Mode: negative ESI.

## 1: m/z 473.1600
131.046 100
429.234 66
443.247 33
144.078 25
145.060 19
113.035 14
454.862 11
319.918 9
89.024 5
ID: Ion C15H24F3N6O8-, likely [M+CF3COO]- of C13H24N6O6; structure open. Likely class: Polypeptides. Another ion of the same compound would help confirm this. Eluted at 6.6 min. Energy setting: 30.
Peaks:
- 144.078 C5H10N3O2-
- 131.046 C4H7N2O3-
- 89.024 C3H5O3-

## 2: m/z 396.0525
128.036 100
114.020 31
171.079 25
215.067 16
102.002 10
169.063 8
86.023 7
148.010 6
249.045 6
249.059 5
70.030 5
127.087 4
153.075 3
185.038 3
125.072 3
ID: Ion C12H18N3O8S2-, likely [M-H]- of C12H19N3O8S2; structure open. Likely class: Carboxylic acids and derivatives. Eluted at 7.0 min. Energy setting: 30.
Ranked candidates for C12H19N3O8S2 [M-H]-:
- NC(CCC(=O)NC(CSSCC(NC=O)C(=O)O)C(=O)O)C(=O)O (in silico): 16%
- something else: 84%
Peaks:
- 249.059 C9H13O8-
- 249.045 C9H13O6S-
- 128.036 C5H6NO3-
- 114.020 C4H4NO3-
- 102.002 C3H4NOS-
- 86.023 C3H4NO2-
- 70.030 C3H4NO-

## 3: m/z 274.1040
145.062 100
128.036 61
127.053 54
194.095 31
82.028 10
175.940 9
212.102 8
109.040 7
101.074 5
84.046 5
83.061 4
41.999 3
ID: The ion is C10H16N3O6-. Likely class: Carboxylic acids and derivatives. Eluted at 6.9 min. Energy setting: 30.
Peaks:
- 212.102 C9H14N3O3- (loss of CH2O3)
- 194.095 C9H12N3O2- (loss of CH4O4)
- 145.062 C5H9N2O3-
- 128.036 C5H6NO3-
- 127.053 C5H7N2O2-
- 109.040 C5H5N2O-
- 101.074 C4H9N2O-
- 84.046 C4H6NO-
- 82.028 C4H4NO-

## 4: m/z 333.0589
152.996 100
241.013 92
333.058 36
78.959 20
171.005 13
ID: Ion C9H18O11P-, likely [M-H]- of C9H19O11P; structure open. Likely class: Glycerophospholipids. Eluted at 6.9 min. Energy setting: 30.
Ranked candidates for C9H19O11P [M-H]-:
- Glycerylphosphoinositol, O=P(O)(OCC(O)CO)OC1C(O)C(O)C(O)C(O)C1O: 49%
- O=P(O)(OCC(O)CO)OC1OC(CO)C(O)C(O)C1O: 7%
- O=P(O)(OC(CO)CO)OC1C(O)C(O)C(O)C(O)C1O (in silico): 3%
- something else: 41%
Peaks:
- 333.058 C9H18O11P- (precursor)
- 241.013 C6H10O8P- (loss of C3H8O3)
- 171.005 C3H8O6P-
- 152.996 C3H6O5P-
- 78.959 O3P-

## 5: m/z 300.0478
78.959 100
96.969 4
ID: Ion C8H15NO9P-, likely [M-H]- of C8H16NO9P; structure open. Likely class: Organooxygen compounds. Eluted at 7.1 min. Energy setting: 30.
Ranked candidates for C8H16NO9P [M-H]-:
- N-Acetyl-glucosamine 1-phosphate, CC(=O)NC1C(OP(=O)(O)O)OC(CO)C(O)C1O: 28%
- N-Acetyl-D-Glucosamine 6-Phosphate, CC(=O)NC1C(O)OC(COP(=O)(O)O)C(O)C1O: 5%
- something else: 67%
Peaks:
- 96.969 H2O4P-
- 78.959 O3P-

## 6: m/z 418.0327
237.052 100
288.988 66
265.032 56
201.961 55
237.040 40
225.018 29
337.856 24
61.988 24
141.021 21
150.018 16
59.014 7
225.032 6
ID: The ion is C12H17N3NaO8S2-. Likely class: Carboxylic acids and derivatives. Another ion of the same compound would help confirm this. Eluted at 7.0 min. Energy setting: 30.
Peaks:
- 59.014 C2H3O2-

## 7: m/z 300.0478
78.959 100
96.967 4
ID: Ion C8H15NO9P-, likely [M-H]- of C8H16NO9P; structure open. Likely class: Organooxygen compounds. Eluted at 7.1 min. Energy setting: 30.
Ranked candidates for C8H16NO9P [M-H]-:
- N-Acetyl-glucosamine 1-phosphate, CC(=O)NC1C(OP(=O)(O)O)OC(CO)C(O)C1O: 28%
- N-Acetyl-D-Glucosamine 6-Phosphate, CC(=O)NC1C(O)OC(COP(=O)(O)O)C(O)C1O: 5%
- something else: 67%
Peaks:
- 78.959 O3P-

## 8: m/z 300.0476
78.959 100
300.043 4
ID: Ion C8H15NO9P-, likely [M-H]- of C8H16NO9P; structure open. Likely class: Organooxygen compounds. Eluted at 7.1 min. Energy setting: 30.
Ranked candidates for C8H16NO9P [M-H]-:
- N-Acetyl-glucosamine 1-phosphate, CC(=O)NC1C(OP(=O)(O)O)OC(CO)C(O)C1O: 28%
- N-Acetyl-D-Glucosamine 6-Phosphate, CC(=O)NC1C(O)OC(COP(=O)(O)O)C(O)C1O: 5%
- something else: 67%
Peaks:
- 78.959 O3P-

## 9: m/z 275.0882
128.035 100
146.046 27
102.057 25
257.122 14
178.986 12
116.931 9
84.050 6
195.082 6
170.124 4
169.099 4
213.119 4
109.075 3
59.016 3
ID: The ion is C10H15N2O7-. Eluted at 7.3 min. Energy setting: 30.
Peaks:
- 169.099 C8H13N2O2-
- 146.046 C5H8NO4-
- 128.035 C5H6NO3-
- 102.057 C4H8NO2-

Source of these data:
Source given for the study: Galaxea fascicularis, Clavularia inflata
Instrument: ABI Sciex 6600 TripleTOF
Study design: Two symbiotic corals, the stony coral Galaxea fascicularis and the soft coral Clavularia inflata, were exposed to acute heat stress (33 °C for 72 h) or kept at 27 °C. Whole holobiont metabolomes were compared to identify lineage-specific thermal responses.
Sample: material: whole coral holobiont; method: HILIC, negative mode; treatment: heat stress (33 °C); time: 72 h
Project: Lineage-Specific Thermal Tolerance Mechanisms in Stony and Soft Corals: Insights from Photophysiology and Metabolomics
